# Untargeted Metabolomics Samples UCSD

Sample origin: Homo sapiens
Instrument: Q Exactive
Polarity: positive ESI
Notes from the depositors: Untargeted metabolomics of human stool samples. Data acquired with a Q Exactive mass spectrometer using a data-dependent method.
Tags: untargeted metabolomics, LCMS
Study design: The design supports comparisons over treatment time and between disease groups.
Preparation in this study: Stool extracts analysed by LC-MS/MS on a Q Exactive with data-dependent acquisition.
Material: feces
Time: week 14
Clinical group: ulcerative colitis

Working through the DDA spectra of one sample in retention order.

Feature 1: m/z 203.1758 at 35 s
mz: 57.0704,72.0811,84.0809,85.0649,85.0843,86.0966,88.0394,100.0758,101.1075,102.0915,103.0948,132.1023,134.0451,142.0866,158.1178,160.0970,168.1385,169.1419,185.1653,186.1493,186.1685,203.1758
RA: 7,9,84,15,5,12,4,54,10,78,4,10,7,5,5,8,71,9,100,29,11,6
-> The ion is C10H23N2O2+.
Peaks: m/z 57.0704 C4H9+; m/z 72.0811 C4H10N+; m/z 84.0809 C5H10N+; m/z 85.0649 C5H9O+; m/z 86.0966 C5H12N+; m/z 100.0758 C5H10NO+; m/z 101.1075 C5H13N2+; m/z 102.0915 C5H12NO+; m/z 132.1023 C6H14NO2+ loss of C4H9N; m/z 158.1178 C8H16NO2+ loss of C2H7N; m/z 168.1385 C10H18NO+ loss of H2O + NH3; m/z 185.1653 C10H21N2O+ loss of H2O; m/z 186.1493 C10H20NO2+ loss of NH3; m/z 203.1758 C10H23N2O2+ (precursor)

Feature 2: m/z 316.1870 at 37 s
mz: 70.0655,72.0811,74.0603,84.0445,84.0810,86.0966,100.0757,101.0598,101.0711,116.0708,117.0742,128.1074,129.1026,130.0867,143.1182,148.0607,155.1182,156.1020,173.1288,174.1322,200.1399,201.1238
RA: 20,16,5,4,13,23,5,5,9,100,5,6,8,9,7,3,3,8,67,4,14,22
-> Level 3: related to the [M+H]+ ion of H-thr-pro-oh, CC(O)C(N)C(=O)N1CCCC1C(=O)O, with +C5H9NO (+99.0684 Da). Ion C14H26N3O5+, neutral C14H25N3O5. The formula is firmer than the structure.
Peaks: m/z 70.0655 C4H8N+; m/z 72.0811 C4H10N+; m/z 74.0603 C3H8NO+; m/z 84.0445 C4H6NO+; m/z 84.0810 C5H10N+; m/z 86.0966 C5H12N+; m/z 100.0757 C5H10NO+; m/z 101.0711 C4H9N2O+; m/z 116.0708 C5H10NO2+; m/z 129.1026 C6H13N2O+; m/z 130.0867 C6H12NO2+; m/z 143.1182 C7H15N2O+; m/z 155.1182 C8H15N2O+; m/z 173.1288 C8H17N2O2+; m/z 200.1399 C9H18N3O2+; m/z 201.1238 C9H17N2O3+

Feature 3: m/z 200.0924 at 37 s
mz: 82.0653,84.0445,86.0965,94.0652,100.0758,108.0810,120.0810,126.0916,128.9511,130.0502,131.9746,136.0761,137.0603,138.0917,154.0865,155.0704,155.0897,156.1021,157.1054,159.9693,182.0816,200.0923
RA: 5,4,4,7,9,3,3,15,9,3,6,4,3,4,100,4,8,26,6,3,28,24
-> Ion formula probably C9H14NO4+.
Peaks: m/z 82.0653 C5H8N+; m/z 84.0445 C4H6NO+; m/z 86.0965 C5H12N+; m/z 94.0652 C6H8N+; m/z 100.0758 C5H10NO+; m/z 126.0916 C7H12NO+ loss of C2H2O3; m/z 138.0917 C8H12NO+ loss of CH2O3; m/z 154.0865 C8H12NO2+ loss of CH2O2; m/z 155.0704 C8H11O3+ loss of CH3NO; m/z 156.1021 C8H14NO2+ loss of CO2; m/z 182.0816 C9H12NO3+ loss of H2O; m/z 200.0923 C9H14NO4+ (precursor)

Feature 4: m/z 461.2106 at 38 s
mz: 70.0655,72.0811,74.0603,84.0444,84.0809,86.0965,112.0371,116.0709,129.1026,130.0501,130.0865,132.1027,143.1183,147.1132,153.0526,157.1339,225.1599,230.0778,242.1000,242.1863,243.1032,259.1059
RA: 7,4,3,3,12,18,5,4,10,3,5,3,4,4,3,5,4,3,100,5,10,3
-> The ion is C18H34N2NaO10+.
Peaks: m/z 70.0655 C4H8N+; m/z 84.0809 C5H10N+; m/z 86.0965 C5H12N+; m/z 112.0371 C3H7NNaO2+; m/z 116.0709 C5H10NO2+; m/z 129.1026 C6H13N2O+; m/z 130.0865 C6H12NO2+; m/z 157.1339 C8H17N2O+; m/z 242.1000 C9H17NNaO5+

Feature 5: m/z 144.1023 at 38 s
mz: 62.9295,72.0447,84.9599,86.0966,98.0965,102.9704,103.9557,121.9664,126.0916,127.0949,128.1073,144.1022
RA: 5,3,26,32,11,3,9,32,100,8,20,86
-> The ion is C7H14NO2+. Possibly formed in the source.
Peaks: m/z 86.0966 C5H12N+ loss of C2H2O2; m/z 98.0965 C6H12N+ loss of CH2O2; m/z 126.0916 C7H12NO+ loss of H2O; m/z 144.1022 C7H14NO2+ (precursor)

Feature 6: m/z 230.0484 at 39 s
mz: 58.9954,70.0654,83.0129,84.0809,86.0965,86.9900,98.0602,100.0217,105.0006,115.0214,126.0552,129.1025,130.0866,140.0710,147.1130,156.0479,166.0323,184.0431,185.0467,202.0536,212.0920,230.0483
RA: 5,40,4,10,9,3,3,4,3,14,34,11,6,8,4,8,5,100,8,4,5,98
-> Likely formula C9H11NO4S ([M+H]+, ion C9H12NO4S+).
Peaks: m/z 58.9954 C2H3S+; m/z 70.0654 C4H8N+; m/z 83.0129 C4H3O2+; m/z 84.0809 C5H10N+; m/z 115.0214 C5H7OS+; m/z 126.0552 C6H8NO2+; m/z 130.0866 C6H12NO2+ loss of C3O2S; m/z 140.0710 C7H10NO2+ loss of C2H2O2S; m/z 156.0479 C7H10NOS+ loss of C2H2O3; m/z 166.0323 C8H8NOS+ loss of CH2O2 + H2O; m/z 184.0431 C8H10NO2S+ loss of CH2O2; m/z 202.0536 C8H12NO3S+ loss of CO; m/z 230.0483 C9H12NO4S+ (precursor)
Chance of each structure for C9H11NO4S [M+H]+: CC1=C(C)C(=O)N(C(CS)C(=O)O)C1=O (in silico) (0.07); CC1=C(O)C(=O)C2(C)SCC(C(=O)O)N12 (0.05); not listed (0.88)

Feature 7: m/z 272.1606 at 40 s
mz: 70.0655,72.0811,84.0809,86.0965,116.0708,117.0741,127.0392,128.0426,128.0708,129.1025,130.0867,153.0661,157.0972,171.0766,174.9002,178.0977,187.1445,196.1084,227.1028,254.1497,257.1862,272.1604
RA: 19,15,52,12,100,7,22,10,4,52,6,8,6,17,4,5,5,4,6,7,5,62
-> Likely formula C12H21N3O4 ([M+H]+, ion C12H22N3O4+).
Peaks: m/z 70.0655 C4H8N+; m/z 72.0811 C4H10N+; m/z 84.0809 C5H10N+; m/z 86.0965 C5H12N+; m/z 116.0708 C5H10NO2+; m/z 127.0392 C6H7O3+; m/z 128.0708 C6H10NO2+; m/z 129.1025 C6H13N2O+; m/z 130.0867 C6H12NO2+; m/z 153.0661 C7H9N2O2+; m/z 157.0972 C7H13N2O2+; m/z 171.0766 C7H11N2O3+; m/z 178.0977 C9H12N3O+ loss of C3H10O3; m/z 187.1445 C9H19N2O2+ loss of C3H3NO2; m/z 196.1084 C9H14N3O2+ loss of C3H8O2; m/z 227.1028 C10H15N2O4+ loss of C2H7N; m/z 254.1497 C12H20N3O3+ loss of H2O; m/z 272.1604 C12H22N3O4+ (precursor)
Chance of each structure for C12H21N3O4 [M+H]+: Gly-Val-Pro, CC(C)C(NC(=O)CN)C(=O)N1CCCC1C(=O)O (0.13); CCC(C)C(NC(N)=O)C(=O)N1CCCC1C(=O)O (in silico) (0.04); not listed (0.83)

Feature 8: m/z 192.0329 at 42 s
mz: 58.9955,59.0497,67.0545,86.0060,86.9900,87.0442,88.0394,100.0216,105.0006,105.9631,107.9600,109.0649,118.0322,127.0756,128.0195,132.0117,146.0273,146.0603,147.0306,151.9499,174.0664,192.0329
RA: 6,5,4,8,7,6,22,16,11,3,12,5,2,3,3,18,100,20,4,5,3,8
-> Likely formula C6H9NO4S ([M+H]+, ion C6H10NO4S+). Class: Carboxylic acids and derivatives.
Peaks: m/z 58.9955 C2H3S+; m/z 59.0497 C3H7O+; m/z 86.0060 C3H4NS+; m/z 86.9900 C3H3OS+; m/z 87.0442 C4H7O2+; m/z 88.0394 C3H6NO2+; m/z 100.0216 C4H6NS+ loss of C2H4O4; m/z 105.0006 C3H5O2S+ loss of C3H5NO2; m/z 132.0117 C4H6NO2S+ loss of C2H4O2; m/z 146.0273 C5H8NO2S+ loss of CH2O2; m/z 192.0329 C6H10NO4S+ (precursor)
Chance of each structure for C6H9NO4S [M+H]+: 2-(carboxymethyl)-1,3-thiazolidine-4-carboxylic acid, O=C(O)CC1NC(C(=O)O)CS1 (0.30); 2-methyl-1,3-thiazolidine-2,4-dicarboxylic acid, CC1(C(=O)O)NC(C(=O)O)CS1 (0.23); thiomorpholine-3,5-dicarboxylic acid, O=C(O)C1CSCC(C(=O)O)N1 (0.07); not listed (0.40)

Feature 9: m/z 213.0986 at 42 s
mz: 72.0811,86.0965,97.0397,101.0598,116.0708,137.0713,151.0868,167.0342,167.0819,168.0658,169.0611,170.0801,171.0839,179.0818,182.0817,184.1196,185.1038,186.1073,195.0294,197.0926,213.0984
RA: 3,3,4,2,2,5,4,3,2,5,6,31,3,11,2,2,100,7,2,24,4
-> Likely formula C8H12N4O3 ([M+H]+, ion C8H13N4O3+).
Peaks: m/z 137.0713 C7H9N2O+ loss of CH4N2O2; m/z 169.0611 C7H9N2O3+ loss of CH4N2; m/z 170.0801 C6H10N4O2+•; m/z 185.1038 C7H13N4O2+ loss of CO; m/z 213.0984 C8H13N4O3+ (precursor)
Chance of each structure for C8H12N4O3 [M+H]+: CN(C=O)c1c(N)n(C)c(=O)n(C)c1=O (0.48); not listed (0.52)

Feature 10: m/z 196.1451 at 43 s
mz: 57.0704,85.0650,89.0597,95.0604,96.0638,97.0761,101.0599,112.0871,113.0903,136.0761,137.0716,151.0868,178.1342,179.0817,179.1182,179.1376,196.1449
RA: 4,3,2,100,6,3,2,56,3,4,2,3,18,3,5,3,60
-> Likely formula C10H17N3O ([M+H]+, ion C10H18N3O+). Class: Fatty Acyls.
Peaks: m/z 95.0604 C5H7N2+; m/z 112.0871 C5H10N3+ loss of C5H8O; m/z 178.1342 C10H16N3+ loss of H2O; m/z 179.1182 C10H15N2O+ loss of NH3; m/z 196.1449 C10H18N3O+ (precursor)

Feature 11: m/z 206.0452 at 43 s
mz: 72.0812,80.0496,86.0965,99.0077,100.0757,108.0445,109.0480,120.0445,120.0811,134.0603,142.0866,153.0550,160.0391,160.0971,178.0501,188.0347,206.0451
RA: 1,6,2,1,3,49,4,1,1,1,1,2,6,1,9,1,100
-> Ion formula probably C10H8NO4+.
Peaks: m/z 108.0445 C6H6NO+ loss of C4H2O3; m/z 160.0391 C9H6NO2+ loss of CH2O2; m/z 178.0501 C9H8NO3+ loss of CO; m/z 206.0451 C10H8NO4+ (precursor)

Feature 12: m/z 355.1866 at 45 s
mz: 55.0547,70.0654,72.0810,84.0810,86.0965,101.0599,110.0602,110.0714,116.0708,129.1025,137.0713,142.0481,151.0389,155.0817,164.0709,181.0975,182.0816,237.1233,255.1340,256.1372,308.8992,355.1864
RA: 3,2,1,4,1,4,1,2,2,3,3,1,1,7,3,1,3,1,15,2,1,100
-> Formula only (level 4): C17H26N2O6, [M+H]+.
Peaks: m/z 55.0547 C4H7+; m/z 70.0654 C4H8N+; m/z 72.0810 C4H10N+; m/z 84.0810 C5H10N+; m/z 86.0965 C5H12N+; m/z 101.0599 C5H9O2+; m/z 110.0602 C6H8NO+; m/z 116.0708 C5H10NO2+; m/z 129.1025 C6H13N2O+; m/z 137.0713 C7H9N2O+; m/z 151.0389 C8H7O3+; m/z 155.0817 C7H11N2O2+; m/z 164.0709 C9H10NO2+; m/z 181.0975 C9H13N2O2+; m/z 182.0816 C9H12NO3+; m/z 237.1233 C12H17N2O3+; m/z 255.1340 C12H19N2O4+; m/z 355.1864 C17H27N2O6+ (precursor)

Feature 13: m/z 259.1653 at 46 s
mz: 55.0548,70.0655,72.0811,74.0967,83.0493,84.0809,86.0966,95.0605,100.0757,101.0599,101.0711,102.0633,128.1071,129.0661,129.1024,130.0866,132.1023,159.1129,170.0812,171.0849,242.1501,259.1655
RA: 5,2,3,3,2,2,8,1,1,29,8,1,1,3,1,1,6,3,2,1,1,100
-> Likely formula C12H22N2O4 ([M+H]+, ion C12H23N2O4+). Class: Carboxylic acids and derivatives.
Peaks: m/z 55.0548 C4H7+; m/z 70.0655 C4H8N+; m/z 72.0811 C4H10N+; m/z 74.0967 C4H12N+; m/z 83.0493 C5H7O+; m/z 84.0809 C5H10N+; m/z 86.0966 C5H12N+; m/z 100.0757 C5H10NO+; m/z 101.0599 C5H9O2+; m/z 101.0711 C4H9N2O+; m/z 129.0661 C5H9N2O2+; m/z 129.1024 C6H13N2O+; m/z 130.0866 C6H12NO2+; m/z 132.1023 C6H14NO2+; m/z 159.1129 C7H15N2O2+; m/z 170.0812 C8H12NO3+ loss of C4H11NO; m/z 259.1655 C12H23N2O4+ (precursor)

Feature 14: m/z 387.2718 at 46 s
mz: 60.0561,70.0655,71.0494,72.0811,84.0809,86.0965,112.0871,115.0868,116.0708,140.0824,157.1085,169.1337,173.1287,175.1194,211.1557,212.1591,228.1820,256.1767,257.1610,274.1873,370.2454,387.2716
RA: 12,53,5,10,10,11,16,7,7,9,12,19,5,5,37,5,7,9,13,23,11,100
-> Likely formula C17H34N6O4 ([M+H]+, ion C17H35N6O4+). Class: Polypeptides.
Peaks: m/z 70.0655 C4H8N+; m/z 71.0494 C4H7O+; m/z 72.0811 C4H10N+; m/z 84.0809 C5H10N+; m/z 86.0965 C5H12N+; m/z 112.0871 C5H10N3+; m/z 115.0868 C5H11N2O+; m/z 116.0708 C5H10NO2+; m/z 140.0824 C6H10N3O+; m/z 157.1085 C6H13N4O+; m/z 169.1337 C9H17N2O+; m/z 173.1287 C8H17N2O2+; m/z 175.1194 C6H15N4O2+; m/z 211.1557 C10H19N4O+; m/z 228.1820 C10H22N5O+; m/z 256.1767 C11H22N5O2+; m/z 257.1610 C11H21N4O3+; m/z 274.1873 C11H24N5O3+; m/z 370.2454 C17H32N5O4+ loss of NH3; m/z 387.2716 C17H35N6O4+ (precursor)
Chance of each structure for C17H34N6O4 [M+H]+: Arg-Val-Ile, CCC(C)C(NC(=O)C(NC(=O)C(N)CCCN=C(N)N)C(C)C)C(=O)O (0.18); Arg-Val-Leu, CC(C)CC(NC(=O)C(NC(=O)C(N)CCCN=C(N)N)C(C)C)C(=O)O (0.05); not listed (0.77)

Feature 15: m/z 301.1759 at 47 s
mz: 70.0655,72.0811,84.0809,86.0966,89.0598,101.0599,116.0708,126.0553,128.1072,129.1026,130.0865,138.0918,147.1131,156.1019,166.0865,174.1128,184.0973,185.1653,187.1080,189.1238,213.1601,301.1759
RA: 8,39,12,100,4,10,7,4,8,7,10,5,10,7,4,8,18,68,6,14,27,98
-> The ion is C14H25N2O5+.
Peaks: m/z 70.0655 C4H8N+; m/z 72.0811 C4H10N+; m/z 84.0809 C5H10N+; m/z 86.0966 C5H12N+; m/z 101.0599 C5H9O2+; m/z 116.0708 C5H10NO2+; m/z 128.1072 C7H14NO+; m/z 129.1026 C6H13N2O+; m/z 130.0865 C6H12NO2+; m/z 138.0918 C8H12NO+; m/z 147.1131 C6H15N2O2+; m/z 156.1019 C8H14NO2+; m/z 166.0865 C9H12NO2+; m/z 174.1128 C8H16NO3+; m/z 184.0973 C9H14NO3+; m/z 185.1653 C10H21N2O+; m/z 187.1080 C8H15N2O3+; m/z 189.1238 C8H17N2O3+; m/z 213.1601 C11H21N2O2+ loss of C3H4O3; m/z 301.1759 C14H25N2O5+ (precursor)

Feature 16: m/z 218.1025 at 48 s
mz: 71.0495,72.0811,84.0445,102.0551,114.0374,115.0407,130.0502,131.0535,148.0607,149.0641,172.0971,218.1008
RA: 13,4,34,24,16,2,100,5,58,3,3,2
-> Likely formula C9H15NO5 ([M+H]+, ion C9H16NO5+). Class: Carboxylic acids and derivatives.
Peaks: m/z 71.0495 C4H7O+; m/z 72.0811 C4H10N+; m/z 84.0445 C4H6NO+; m/z 102.0551 C4H8NO2+; m/z 130.0502 C5H8NO3+ loss of C4H8O2; m/z 148.0607 C5H10NO4+ loss of C4H6O; m/z 218.1008 C9H16NO5+ (precursor)
Chance of each structure for C9H15NO5 [M+H]+: 2-(butanoylamino)pentanedioic acid, CCCC(=O)NC(CCC(=O)O)C(=O)O (0.43); not listed (0.57)

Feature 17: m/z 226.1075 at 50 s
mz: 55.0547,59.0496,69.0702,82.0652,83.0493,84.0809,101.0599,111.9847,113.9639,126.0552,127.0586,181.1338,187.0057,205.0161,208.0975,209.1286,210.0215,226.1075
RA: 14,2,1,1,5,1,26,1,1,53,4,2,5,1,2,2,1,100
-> Likely formula C11H15NO4 ([M+H]+, ion C11H16NO4+).
Peaks: m/z 55.0547 C4H7+; m/z 59.0496 C3H7O+; m/z 83.0493 C5H7O+; m/z 101.0599 C5H9O2+; m/z 126.0552 C6H8NO2+; m/z 226.1075 C11H16NO4+ (precursor)
Chance of each structure for C11H15NO4 [M+H]+: 5-(3-hydroxy-2-methyl-4-oxo-1-pyridinyl)pentanoic acid, Cc1c(O)c(=O)ccn1CCCCC(=O)O (0.17); Cc1cc(O)cc(=O)n1CCCCC(=O)O (in silico) (0.06); not listed (0.77)

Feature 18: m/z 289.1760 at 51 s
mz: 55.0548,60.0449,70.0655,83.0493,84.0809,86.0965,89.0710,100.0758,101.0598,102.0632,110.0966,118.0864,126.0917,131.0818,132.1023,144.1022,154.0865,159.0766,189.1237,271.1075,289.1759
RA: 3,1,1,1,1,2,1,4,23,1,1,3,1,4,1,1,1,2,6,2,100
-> The ion is C13H25N2O5+.
Peaks: m/z 55.0548 C4H7+; m/z 83.0493 C5H7O+; m/z 86.0965 C5H12N+; m/z 100.0758 C5H10NO+; m/z 101.0598 C5H9O2+; m/z 118.0864 C5H12NO2+; m/z 131.0818 C5H11N2O2+; m/z 132.1023 C6H14NO2+; m/z 144.1022 C7H14NO2+; m/z 154.0865 C8H12NO2+; m/z 159.0766 C6H11N2O3+; m/z 189.1237 C8H17N2O3+; m/z 289.1759 C13H25N2O5+ (precursor)

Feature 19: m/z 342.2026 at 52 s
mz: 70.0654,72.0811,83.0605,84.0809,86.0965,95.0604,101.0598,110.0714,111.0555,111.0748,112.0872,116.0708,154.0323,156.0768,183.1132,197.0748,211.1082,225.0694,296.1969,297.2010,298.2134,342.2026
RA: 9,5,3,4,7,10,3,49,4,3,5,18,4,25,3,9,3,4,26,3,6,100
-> Ion formula probably C16H28N3O5+. Another ion of the same compound would help confirm this.
Peaks: m/z 70.0654 C4H8N+; m/z 72.0811 C4H10N+; m/z 83.0605 C4H7N2+; m/z 84.0809 C5H10N+; m/z 86.0965 C5H12N+; m/z 95.0604 C5H7N2+; m/z 101.0598 C5H9O2+; m/z 110.0714 C5H8N3+; m/z 111.0555 C5H7N2O+; m/z 112.0872 C5H10N3+; m/z 116.0708 C5H10NO2+; m/z 156.0768 C6H10N3O2+; m/z 183.1132 C9H15N2O2+; m/z 211.1082 C10H15N2O3+; m/z 296.1969 C15H26N3O3+ loss of CH2O2; m/z 298.2134 C15H28N3O3+ loss of CO2; m/z 342.2026 C16H28N3O5+ (precursor)

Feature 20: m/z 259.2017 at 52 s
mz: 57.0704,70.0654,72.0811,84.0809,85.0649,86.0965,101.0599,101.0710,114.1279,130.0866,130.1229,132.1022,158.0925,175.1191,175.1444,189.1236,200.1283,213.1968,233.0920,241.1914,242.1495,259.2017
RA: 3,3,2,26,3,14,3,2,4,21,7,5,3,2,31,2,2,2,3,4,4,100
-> Likely formula C13H26N2O3 ([M+H]+, ion C13H27N2O3+).
Peaks: m/z 57.0704 C4H9+; m/z 70.0654 C4H8N+; m/z 72.0811 C4H10N+; m/z 84.0809 C5H10N+; m/z 85.0649 C5H9O+; m/z 86.0965 C5H12N+; m/z 101.0599 C5H9O2+; m/z 101.0710 C4H9N2O+; m/z 114.1279 C7H16N+; m/z 130.0866 C6H12NO2+; m/z 130.1229 C7H16NO+; m/z 132.1022 C6H14NO2+; m/z 175.1444 C8H19N2O2+ loss of C5H8O; m/z 189.1236 C8H17N2O3+ loss of C5H10; m/z 200.1283 C10H18NO3+ loss of C3H9N; m/z 213.1968 C12H25N2O+ loss of CH2O2; m/z 241.1914 C13H25N2O2+ loss of H2O; m/z 259.2017 C13H27N2O3+ (precursor)
